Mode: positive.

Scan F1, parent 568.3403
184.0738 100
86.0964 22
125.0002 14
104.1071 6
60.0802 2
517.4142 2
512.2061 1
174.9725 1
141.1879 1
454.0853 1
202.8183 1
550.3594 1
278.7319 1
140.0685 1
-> [M+H]+ of LPC 22:6, C30H50NO7P (rule-based lipid annotation). Double-bond position and branching are not determined. tR 17.8 min.
Peak formulas, by exact mass: 86.0964 C5H12N+ | 104.1071 C5H14NO+ | 125.0002 C2H6O4P+ | 184.0738 C5H15NO4P+

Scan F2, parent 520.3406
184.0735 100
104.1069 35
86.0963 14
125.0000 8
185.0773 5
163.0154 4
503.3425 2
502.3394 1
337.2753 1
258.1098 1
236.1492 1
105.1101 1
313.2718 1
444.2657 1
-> Fragments are those of a lysophosphatidylcholine. Mass fits LPC 18:2, C26H50NO7P, as [M+H]+. tR 17.9 min.
Peak formulas, by exact mass: 86.0963 C5H12N+ | 104.1069 C5H14NO+ | 125.0000 C2H6O4P+ | 184.0735 C5H15NO4P+

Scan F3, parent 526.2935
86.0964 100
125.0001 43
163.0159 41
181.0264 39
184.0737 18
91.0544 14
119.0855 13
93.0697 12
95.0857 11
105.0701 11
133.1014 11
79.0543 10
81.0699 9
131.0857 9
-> Composition C27H45NO7P+; not identified further. Likely class: Glycerophospholipids. Estimated probability 0.96. tR 17.9 min.
Peak formulas, by exact mass: 79.0543 C6H7+ | 81.0699 C6H9+ | 86.0964 C5H12N+ | 91.0544 C7H7+ | 93.0697 C7H9+ | 95.0857 C7H11+ | 105.0701 C8H9+ | 119.0855 C9H11+ | 125.0001 C2H6O4P+ | 131.0857 C10H11+ | 133.1014 C10H13+ | 163.0159 C5H8O4P+ | 181.0264 C5H10O5P+ | 184.0737 C5H15NO4P+

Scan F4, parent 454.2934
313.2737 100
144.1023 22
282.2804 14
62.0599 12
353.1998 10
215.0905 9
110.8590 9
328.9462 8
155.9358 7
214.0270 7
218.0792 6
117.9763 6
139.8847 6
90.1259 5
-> LPE 16:0, C21H44NO7P, [M+H]+; lysophosphatidylethanolamine by its class-specific fragments. tR 18.2 min.
Peak formulas, by exact mass: 62.0599 C2H8NO+ | 144.1023 C7H14NO2+ | 218.0792 C5H17NO6P+ | 313.2737 C19H37O3+

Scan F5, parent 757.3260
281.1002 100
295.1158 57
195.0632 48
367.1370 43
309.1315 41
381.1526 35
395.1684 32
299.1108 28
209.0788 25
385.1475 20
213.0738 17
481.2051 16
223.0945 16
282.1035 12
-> Likely formula C34H54O17 ([M+Na]+, ion C34H54NaO17+). Likely class: Carboxylic acids and derivatives. Estimated probability 0.92. tR 18.2 min.
Peak formulas, by exact mass: 195.0632 C8H12NaO4+ | 209.0788 C9H14NaO4+ | 213.0738 C8H14NaO5+ | 223.0945 C10H16NaO4+ | 281.1002 C12H18NaO6+ | 295.1158 C13H20NaO6+ | 299.1108 C12H20NaO7+ | 309.1315 C14H22NaO6+ | 367.1370 C16H24NaO8+ | 381.1526 C17H26NaO8+ | 385.1475 C16H26NaO9+ | 395.1684 C18H28NaO8+ | 481.2051 C22H34NaO10+

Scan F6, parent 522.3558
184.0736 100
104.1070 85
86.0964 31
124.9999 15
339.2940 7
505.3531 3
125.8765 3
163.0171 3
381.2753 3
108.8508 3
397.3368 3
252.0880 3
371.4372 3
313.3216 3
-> Fragments are those of a lysophosphatidylcholine. Mass fits LPC 18:1, C26H52NO7P, as [M+H]+. tR 18.5 min.
Peak formulas, by exact mass: 86.0964 C5H12N+ | 104.1070 C5H14NO+ | 124.9999 C2H6O4P+ | 184.0736 C5H15NO4P+

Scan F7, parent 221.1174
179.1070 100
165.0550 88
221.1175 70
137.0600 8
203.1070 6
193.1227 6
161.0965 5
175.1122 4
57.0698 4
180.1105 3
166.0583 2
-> Composition C13H17O3+; not identified further. Estimated probability 1.00. tR 18.6 min.
Peak formulas, by exact mass: 57.0698 C4H9+ | 137.0600 C8H9O2+ | 161.0965 C11H13O+ | 165.0550 C9H9O3+ | 175.1122 C12H15O+ | 179.1070 C11H15O2+ | 193.1227 C12H17O2+ | 203.1070 C13H15O2+ | 221.1175 precursor

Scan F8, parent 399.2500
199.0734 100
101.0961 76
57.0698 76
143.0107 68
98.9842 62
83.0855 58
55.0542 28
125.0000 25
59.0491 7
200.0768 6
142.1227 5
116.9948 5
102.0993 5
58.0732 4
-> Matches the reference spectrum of Tri(butoxyethyl)phosphate. Formula C18H39O7P, ion [M+H]+, structure C(COP(=O)(OCCOCCCC)OCCOCCCC)OCCCC. No standard was run, so an isomer is possible. Class: Organic phosphoric acids and derivatives. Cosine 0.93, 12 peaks. tR 18.9 min.
Peak formulas, by exact mass: 55.0542 C4H7+ | 57.0698 C4H9+ | 59.0491 C3H7O+ | 83.0855 C6H11+ | 98.9842 H4O4P+ | 101.0961 C6H13O+ | 125.0000 C2H6O4P+ | 143.0107 C2H8O5P+ | 199.0734 C6H16O5P+

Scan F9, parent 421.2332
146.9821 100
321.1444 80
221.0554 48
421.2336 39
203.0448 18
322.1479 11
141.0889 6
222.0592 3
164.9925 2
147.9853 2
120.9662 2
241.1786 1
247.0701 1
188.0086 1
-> Likely formula C18H39O7P ([M+Na]+, ion C18H39NaO7P+). Likely class: Organic phosphoric acids and derivatives. Estimated probability 1.00. tR 18.9 min.
Possible structures for C18H39O7P [M+Na]+ (probability): Tri(butoxyethyl)phosphate, CCCCOCCOP(=O)(OCCOCCCC)OCCOCCCC, p=0.17 | something else, p=0.83
Peak formulas, by exact mass: 141.0889 C6H14NaO2+ | 146.9821 C2H5NaO4P+ | 203.0448 C6H13NaO4P+ | 221.0554 C6H15NaO5P+ | 321.1444 C12H27NaO6P+ | 421.2336 precursor

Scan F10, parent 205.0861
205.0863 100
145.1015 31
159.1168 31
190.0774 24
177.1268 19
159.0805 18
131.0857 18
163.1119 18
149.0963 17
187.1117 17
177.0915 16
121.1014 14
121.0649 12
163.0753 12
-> Composition C12H13O3+; not identified further. Estimated probability 0.99. tR 19.3 min.
Peak formulas, by exact mass: 121.0649 C8H9O+ | 121.1014 C9H13+ | 131.0857 C10H11+ | 149.0963 C10H13O+ | 159.0805 C11H11O+ | 163.0753 C10H11O2+ | 177.0915 C11H13O2+ | 205.0863 precursor

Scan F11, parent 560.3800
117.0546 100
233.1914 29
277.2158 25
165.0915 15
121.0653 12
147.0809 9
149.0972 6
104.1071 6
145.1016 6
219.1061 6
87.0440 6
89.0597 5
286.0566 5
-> Likely formula C29H50O9 ([M+NH4]+, ion C29H54NO9+). Likely class: Benzene and substituted derivatives. Estimated probability 0.97. tR 19.7 min.
Possible structures for C29H50O9 [M+NH4]+ (probability): COC(=O)COCCOCCOCCOCCOCCOCCOc1ccc(C(C)(C)CC(C)(C)C)cc1 (in silico), p=0.22 | CCCCCCCCc1ccc(OCCOCCOCCOCCOCCOCCOCC(=O)OC)cc1, p=0.04 | something else, p=0.74
Peak formulas, by exact mass: 87.0440 C4H7O2+ | 89.0597 C4H9O2+ | 117.0546 C5H9O3+ | 121.0653 C8H9O+ | 145.1016 C11H13+ | 147.0809 C10H11O+ | 149.0972 C10H13O+ | 165.0915 C10H13O2+ | 277.2158 C18H29O2+

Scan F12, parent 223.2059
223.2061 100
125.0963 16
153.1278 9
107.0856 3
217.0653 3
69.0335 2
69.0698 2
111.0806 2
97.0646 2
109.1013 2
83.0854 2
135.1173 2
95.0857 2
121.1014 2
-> Likely formula C15H26O ([M+H]+, ion C15H27O+). Estimated probability 0.98. tR 19.9 min.
Possible structures for C15H26O [M+H]+ (probability): 3-heptyl-5,5-dimethylcyclohex-2-en-1-one, CCCCCCCC1=CC(=O)CC(C)(C)C1, p=0.43 | something else, p=0.57
Peak formulas, by exact mass: 69.0335 C4H5O+ | 69.0698 C5H9+ | 83.0854 C6H11+ | 95.0857 C7H11+ | 97.0646 C6H9O+ | 107.0856 C8H11+ | 109.1013 C8H13+ | 111.0806 C7H11O+ | 121.1014 C9H13+ | 125.0963 C8H13O+ | 135.1173 C10H15+ | 153.1278 C10H17O+ | 223.2061 precursor

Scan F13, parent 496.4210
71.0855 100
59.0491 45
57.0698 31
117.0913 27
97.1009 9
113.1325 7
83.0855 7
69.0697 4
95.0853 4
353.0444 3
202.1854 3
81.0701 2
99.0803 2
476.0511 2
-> Likely formula C26H54O7 ([M+NH4]+, ion C26H58NO7+). Likely class: Organooxygen compounds. Estimated probability 0.94. tR 20.7 min.
Possible structures for C26H54O7 [M+NH4]+ (probability): CCCCCCCCOCC(C)OCC(C)OCC(C)OCC(C)OCC(C)OCC(C)O (in silico), p=0.14 | CCCCC(CC)COCC(C)OCC(C)OCC(C)OCC(C)OCC(C)OCC(C)O (in silico), p=0.06 | CCCCCCCCOC(C)COC(C)COC(C)COC(C)COC(C)COC(C)CO, p=0.04 | something else, p=0.76
Peak formulas, by exact mass: 57.0698 C4H9+ | 59.0491 C3H7O+ | 69.0697 C5H9+ | 71.0855 C5H11+ | 83.0855 C6H11+ | 97.1009 C7H13+ | 113.1325 C8H17+ | 117.0913 C6H13O2+

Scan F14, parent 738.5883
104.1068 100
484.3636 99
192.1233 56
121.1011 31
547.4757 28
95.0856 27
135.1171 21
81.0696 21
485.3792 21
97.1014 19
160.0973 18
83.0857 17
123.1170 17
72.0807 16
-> C43H80NO8+ fits the precursor and fragments; [M+H]+ of C43H79NO8. Structure not assigned. tR 20.8 min.
Peak formulas, by exact mass: 72.0807 C4H10N+ | 81.0696 C6H9+ | 83.0857 C6H11+ | 95.0856 C7H11+ | 97.1014 C7H13+ | 104.1068 C5H14NO+ | 121.1011 C9H13+ | 123.1170 C9H15+ | 135.1171 C10H15+ | 160.0973 C7H14NO3+ | 192.1233 C8H18NO4+ | 484.3636 C27H50NO6+

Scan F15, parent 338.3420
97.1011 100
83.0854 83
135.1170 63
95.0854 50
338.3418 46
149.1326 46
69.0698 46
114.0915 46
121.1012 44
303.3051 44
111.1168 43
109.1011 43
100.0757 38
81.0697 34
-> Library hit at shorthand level: FA 22:1 amide | C22H43NO | [M+H]+. tR 21.3 min.
Peak formulas, by exact mass: 69.0698 C5H9+ | 81.0697 C6H9+ | 83.0854 C6H11+ | 95.0854 C7H11+ | 97.1011 C7H13+ | 100.0757 C5H10NO+ | 109.1011 C8H13+ | 111.1168 C8H15+ | 114.0915 C6H12NO+ | 121.1012 C9H13+ | 135.1170 C10H15+ | 149.1326 C11H17+ | 303.3051 C22H39+ | 338.3418 precursor

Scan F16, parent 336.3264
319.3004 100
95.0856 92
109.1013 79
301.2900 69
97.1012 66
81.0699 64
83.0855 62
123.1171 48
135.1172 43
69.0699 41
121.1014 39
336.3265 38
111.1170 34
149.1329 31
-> Likely formula C22H41NO ([M+H]+, ion C22H42NO+). Estimated probability 0.94. tR 21.6 min.
Peak formulas, by exact mass: 69.0699 C5H9+ | 81.0699 C6H9+ | 83.0855 C6H11+ | 95.0856 C7H11+ | 97.1012 C7H13+ | 109.1013 C8H13+ | 111.1170 C8H15+ | 121.1014 C9H13+ | 123.1171 C9H15+ | 135.1172 C10H15+ | 149.1329 C11H17+ | 301.2900 C22H37+ | 319.3004 C22H39O+ | 336.3265 precursor

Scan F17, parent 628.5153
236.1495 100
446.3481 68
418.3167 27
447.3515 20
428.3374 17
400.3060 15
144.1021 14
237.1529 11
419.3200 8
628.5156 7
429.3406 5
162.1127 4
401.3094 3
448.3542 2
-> DGTS or DGTA betaine lipid; DGTS 26:0; C36H69NO7; [M+H]+. Sum composition; the individual chains are not resolved. tR 21.7 min.
Peak formulas, by exact mass: 144.1021 C7H14NO2+ | 236.1495 C10H22NO5+ | 400.3060 C22H42NO5+ | 418.3167 C22H44NO6+ | 428.3374 C24H46NO5+ | 446.3481 C24H48NO6+ | 628.5156 precursor

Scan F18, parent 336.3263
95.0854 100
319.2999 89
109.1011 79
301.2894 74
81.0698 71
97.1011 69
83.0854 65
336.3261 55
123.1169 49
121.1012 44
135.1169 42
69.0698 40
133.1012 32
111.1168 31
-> Likely formula C22H41NO ([M+H]+, ion C22H42NO+). Estimated probability 0.94. tR 21.7 min.
Peak formulas, by exact mass: 69.0698 C5H9+ | 81.0698 C6H9+ | 83.0854 C6H11+ | 95.0854 C7H11+ | 97.1011 C7H13+ | 109.1011 C8H13+ | 111.1168 C8H15+ | 121.1012 C9H13+ | 123.1169 C9H15+ | 133.1012 C10H13+ | 135.1169 C10H15+ | 301.2894 C22H37+ | 319.2999 C22H39O+ | 336.3261 precursor

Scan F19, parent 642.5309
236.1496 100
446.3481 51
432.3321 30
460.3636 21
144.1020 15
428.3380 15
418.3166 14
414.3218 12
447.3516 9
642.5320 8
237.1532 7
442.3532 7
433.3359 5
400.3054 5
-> [M+H]+ of DGTS 27:0, C37H71NO7 (rule-based lipid annotation). tR 22.0 min.
Peak formulas, by exact mass: 144.1020 C7H14NO2+ | 236.1496 C10H22NO5+ | 400.3054 C22H42NO5+ | 414.3218 C23H44NO5+ | 418.3166 C22H44NO6+ | 428.3380 C24H46NO5+ | 432.3321 C23H46NO6+ | 442.3532 C25H48NO5+ | 446.3481 C24H48NO6+ | 460.3636 C25H50NO6+ | 642.5320 precursor

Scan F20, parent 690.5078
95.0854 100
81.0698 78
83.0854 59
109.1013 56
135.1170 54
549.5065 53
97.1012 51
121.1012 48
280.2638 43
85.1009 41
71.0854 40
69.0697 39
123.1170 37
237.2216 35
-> [M+H]+ of PE 32:1, C37H72NO8P. Estimated probability 0.95. tR 22.0 min.
Peak formulas, by exact mass: 69.0697 C5H9+ | 71.0854 C5H11+ | 81.0698 C6H9+ | 83.0854 C6H11+ | 85.1009 C6H13+ | 95.0854 C7H11+ | 97.1012 C7H13+ | 109.1013 C8H13+ | 121.1012 C9H13+ | 123.1170 C9H15+ | 135.1170 C10H15+ | 237.2216 C16H29O+ | 280.2638 C18H34NO+

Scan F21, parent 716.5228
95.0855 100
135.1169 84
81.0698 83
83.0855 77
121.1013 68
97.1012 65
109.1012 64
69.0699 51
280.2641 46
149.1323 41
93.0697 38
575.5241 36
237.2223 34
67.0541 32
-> Likely formula C39H74NO8P ([M+H]+, ion C39H75NO8P+). Likely class: Glycerophospholipids. Estimated probability 0.99. tR 22.0 min.
Peak formulas, by exact mass: 67.0541 C5H7+ | 69.0699 C5H9+ | 81.0698 C6H9+ | 83.0855 C6H11+ | 93.0697 C7H9+ | 95.0855 C7H11+ | 97.1012 C7H13+ | 109.1012 C8H13+ | 121.1013 C9H13+ | 135.1169 C10H15+ | 149.1323 C11H17+ | 237.2223 C16H29O+ | 280.2641 C18H34NO+

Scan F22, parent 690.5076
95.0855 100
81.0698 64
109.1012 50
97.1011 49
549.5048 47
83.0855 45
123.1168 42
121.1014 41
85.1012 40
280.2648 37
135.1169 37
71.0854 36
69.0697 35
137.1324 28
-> [M+H]+ of PE 32:1, C37H72NO8P. Estimated probability 0.95. tR 22.1 min.
Peak formulas, by exact mass: 69.0697 C5H9+ | 71.0854 C5H11+ | 81.0698 C6H9+ | 83.0855 C6H11+ | 85.1012 C6H13+ | 95.0855 C7H11+ | 97.1011 C7H13+ | 109.1012 C8H13+ | 121.1014 C9H13+ | 123.1168 C9H15+ | 135.1169 C10H15+ | 137.1324 C10H17+

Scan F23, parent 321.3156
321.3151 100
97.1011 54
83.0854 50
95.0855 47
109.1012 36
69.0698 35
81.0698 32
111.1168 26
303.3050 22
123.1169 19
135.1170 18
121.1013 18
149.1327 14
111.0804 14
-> Composition C22H41O+; not identified further. Estimated probability 1.00. tR 22.1 min.
Peak formulas, by exact mass: 69.0698 C5H9+ | 81.0698 C6H9+ | 83.0854 C6H11+ | 95.0855 C7H11+ | 97.1011 C7H13+ | 109.1012 C8H13+ | 111.0804 C7H11O+ | 111.1168 C8H15+ | 121.1013 C9H13+ | 123.1169 C9H15+ | 135.1170 C10H15+ | 149.1327 C11H17+ | 303.3050 C22H39+ | 321.3151 precursor

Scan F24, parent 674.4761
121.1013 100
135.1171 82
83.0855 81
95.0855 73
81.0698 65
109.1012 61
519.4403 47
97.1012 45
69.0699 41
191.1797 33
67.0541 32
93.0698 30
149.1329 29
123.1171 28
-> Likely formula C36H68NO8P ([M+H]+, ion C36H69NO8P+). Likely class: Glycerophospholipids. Estimated probability 1.00. tR 22.2 min.
Possible structures for C36H68NO8P [M+H]+ (probability): CCCCC=CCCCCCCCC(=O)OC(COC(=O)CCCCCCCC=CCCCCCC)COP(=O)(O)OCCNC, p=0.11 | CCCCC=CCCCCCCCC(=O)OCC(COP(=O)(O)OCCNC)OC(=O)CCCCCCCC=CCCCCCC, p=0.11 | something else, p=0.78
Peak formulas, by exact mass: 67.0541 C5H7+ | 69.0699 C5H9+ | 81.0698 C6H9+ | 83.0855 C6H11+ | 93.0698 C7H9+ | 95.0855 C7H11+ | 97.1012 C7H13+ | 109.1012 C8H13+ | 121.1013 C9H13+ | 123.1171 C9H15+ | 135.1171 C10H15+ | 149.1329 C11H17+ | 191.1797 C14H23+ | 519.4403 C33H59O4+

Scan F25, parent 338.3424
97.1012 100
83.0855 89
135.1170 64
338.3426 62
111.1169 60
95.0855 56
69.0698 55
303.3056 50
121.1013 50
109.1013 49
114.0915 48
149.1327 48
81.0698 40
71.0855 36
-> C22H43NO, seen as [M+H]+: FA 22:1 amide. Belongs to fatty acid amide. tR 22.3 min.
Peak formulas, by exact mass: 69.0698 C5H9+ | 71.0855 C5H11+ | 81.0698 C6H9+ | 83.0855 C6H11+ | 95.0855 C7H11+ | 97.1012 C7H13+ | 109.1013 C8H13+ | 111.1169 C8H15+ | 114.0915 C6H12NO+ | 121.1013 C9H13+ | 135.1170 C10H15+ | 149.1327 C11H17+ | 303.3056 C22H39+ | 338.3426 precursor

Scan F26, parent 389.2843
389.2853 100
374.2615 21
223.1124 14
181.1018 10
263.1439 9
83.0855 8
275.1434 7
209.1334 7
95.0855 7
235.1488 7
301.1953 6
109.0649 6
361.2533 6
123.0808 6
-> Tentative composition C28H37O+. This ion alone may not settle the call. Estimated probability 0.51. tR 22.3 min.
Peak formulas, by exact mass: 83.0855 C6H11+ | 95.0855 C7H11+ | 109.0649 C7H9O+ | 123.0808 C8H11O+ | 181.1018 C14H13+ | 209.1334 C16H17+ | 223.1124 C16H15O+ | 235.1488 C18H19+ | 263.1439 C19H19O+ | 275.1434 C20H19O+ | 301.1953 C23H25+ | 361.2533 C26H33O+ | 374.2615 C27H34O+• | 389.2853 precursor

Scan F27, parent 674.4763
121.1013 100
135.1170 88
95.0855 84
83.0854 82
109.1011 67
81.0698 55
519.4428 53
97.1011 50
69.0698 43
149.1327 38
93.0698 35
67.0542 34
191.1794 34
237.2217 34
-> Likely formula C36H68NO8P ([M+H]+, ion C36H69NO8P+). Estimated probability 1.00. tR 22.4 min.
Possible structures for C36H68NO8P [M+H]+ (probability): CCCCC=CCCCCCCCC(=O)OC(COC(=O)CCCCCCCC=CCCCCCC)COP(=O)(O)OCCNC, p=0.11 | CCCCC=CCCCCCCCC(=O)OCC(COP(=O)(O)OCCNC)OC(=O)CCCCCCCC=CCCCCCC, p=0.11 | something else, p=0.78
Peak formulas, by exact mass: 67.0542 C5H7+ | 69.0698 C5H9+ | 81.0698 C6H9+ | 83.0854 C6H11+ | 93.0698 C7H9+ | 95.0855 C7H11+ | 97.1011 C7H13+ | 109.1011 C8H13+ | 121.1013 C9H13+ | 135.1170 C10H15+ | 149.1327 C11H17+ | 191.1794 C14H23+ | 237.2217 C16H29O+ | 519.4428 C33H59O4+

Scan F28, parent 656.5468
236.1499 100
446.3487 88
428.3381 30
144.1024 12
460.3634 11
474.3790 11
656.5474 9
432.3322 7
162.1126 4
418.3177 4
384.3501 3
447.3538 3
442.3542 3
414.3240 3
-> Lipid: DGTS 28:0 (C38H73NO7, [M+H]+). Only the total of carbons and double bonds is known. tR 22.4 min.
Peak formulas, by exact mass: 144.1024 C7H14NO2+ | 162.1126 C7H16NO3+ | 236.1499 C10H22NO5+ | 428.3381 C24H46NO5+ | 432.3322 C23H46NO6+ | 446.3487 C24H48NO6+ | 460.3634 C25H50NO6+ | 474.3790 C26H52NO6+ | 656.5474 precursor

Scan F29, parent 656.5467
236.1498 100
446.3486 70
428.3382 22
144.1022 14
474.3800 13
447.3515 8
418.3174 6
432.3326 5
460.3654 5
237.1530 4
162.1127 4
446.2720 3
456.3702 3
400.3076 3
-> Lipid: DGTS 28:0 (C38H73NO7, [M+H]+). Only the total of carbons and double bonds is known. tR 22.4 min.
Peak formulas, by exact mass: 144.1022 C7H14NO2+ | 162.1127 C7H16NO3+ | 236.1498 C10H22NO5+ | 418.3174 C22H44NO6+ | 428.3382 C24H46NO5+ | 432.3326 C23H46NO6+ | 446.3486 C24H48NO6+ | 474.3800 C26H52NO6+

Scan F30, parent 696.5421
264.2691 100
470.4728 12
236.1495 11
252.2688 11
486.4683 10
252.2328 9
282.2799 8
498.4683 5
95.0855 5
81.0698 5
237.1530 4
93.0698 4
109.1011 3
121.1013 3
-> Head-group and chain ions give hexosylceramide: HexCer 18:1;O2/16:2, C40H73NO8, [M+H]+. tR 22.5 min.
Peak formulas, by exact mass: 81.0698 C6H9+ | 95.0855 C7H11+ | 236.1495 C10H22NO5+ | 252.2328 C16H30NO+ | 252.2688 C17H34N+ | 264.2691 C18H34N+ | 282.2799 C18H36NO+ | 470.4728 C33H60N+ | 486.4683 C33H60NO+ | 498.4683 C34H60NO+

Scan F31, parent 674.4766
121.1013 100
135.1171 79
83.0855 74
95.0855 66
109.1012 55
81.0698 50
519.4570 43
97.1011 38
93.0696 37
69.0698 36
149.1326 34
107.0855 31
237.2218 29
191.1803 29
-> Likely formula C36H68NO8P ([M+H]+, ion C36H69NO8P+). Likely class: Glycerophospholipids. Estimated probability 0.99. tR 22.5 min.
Possible structures for C36H68NO8P [M+H]+ (probability): CCCCC=CCCCCCCCC(=O)OC(COC(=O)CCCCCCCC=CCCCCCC)COP(=O)(O)OCCNC, p=0.11 | CCCCC=CCCCCCCCC(=O)OCC(COP(=O)(O)OCCNC)OC(=O)CCCCCCCC=CCCCCCC, p=0.11 | something else, p=0.78
Peak formulas, by exact mass: 69.0698 C5H9+ | 81.0698 C6H9+ | 83.0855 C6H11+ | 93.0696 C7H9+ | 95.0855 C7H11+ | 97.1011 C7H13+ | 107.0855 C8H11+ | 109.1012 C8H13+ | 121.1013 C9H13+ | 135.1171 C10H15+ | 149.1326 C11H17+ | 191.1803 C14H23+ | 237.2218 C16H29O+

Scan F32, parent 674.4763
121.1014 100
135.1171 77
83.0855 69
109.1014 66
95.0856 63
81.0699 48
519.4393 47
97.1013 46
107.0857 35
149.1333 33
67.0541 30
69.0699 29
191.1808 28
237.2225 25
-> Likely formula C36H68NO8P ([M+H]+, ion C36H69NO8P+). Likely class: Glycerophospholipids. Estimated probability 0.99. tR 22.5 min.
Possible structures for C36H68NO8P [M+H]+ (probability): CCCCC=CCCCCCCCC(=O)OC(COC(=O)CCCCCCCC=CCCCCCC)COP(=O)(O)OCCNC, p=0.11 | CCCCC=CCCCCCCCC(=O)OCC(COP(=O)(O)OCCNC)OC(=O)CCCCCCCC=CCCCCCC, p=0.11 | something else, p=0.78
Peak formulas, by exact mass: 67.0541 C5H7+ | 69.0699 C5H9+ | 81.0699 C6H9+ | 83.0855 C6H11+ | 95.0856 C7H11+ | 97.1013 C7H13+ | 107.0857 C8H11+ | 109.1014 C8H13+ | 121.1014 C9H13+ | 135.1171 C10H15+ | 149.1333 C11H17+

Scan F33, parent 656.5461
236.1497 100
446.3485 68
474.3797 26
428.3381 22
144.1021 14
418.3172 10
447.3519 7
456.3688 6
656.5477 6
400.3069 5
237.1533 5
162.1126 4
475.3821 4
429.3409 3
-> DGTS 28:0, C38H73NO7, [M+H]+; DGTS or DGTA betaine lipid by its class-specific fragments. Sum composition; the individual chains are not resolved. tR 22.6 min.
Peak formulas, by exact mass: 144.1021 C7H14NO2+ | 162.1126 C7H16NO3+ | 236.1497 C10H22NO5+ | 400.3069 C22H42NO5+ | 418.3172 C22H44NO6+ | 428.3381 C24H46NO5+ | 446.3485 C24H48NO6+ | 456.3688 C26H50NO5+ | 474.3797 C26H52NO6+ | 656.5477 precursor

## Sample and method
Source given for the study: environmental samples
Instrument: Q Exactive
Preparation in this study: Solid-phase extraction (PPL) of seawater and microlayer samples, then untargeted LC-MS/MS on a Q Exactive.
Material: total organic matter
Extract: solid-phase extraction (PPL)
Setting: seaspray mesocosm
Project: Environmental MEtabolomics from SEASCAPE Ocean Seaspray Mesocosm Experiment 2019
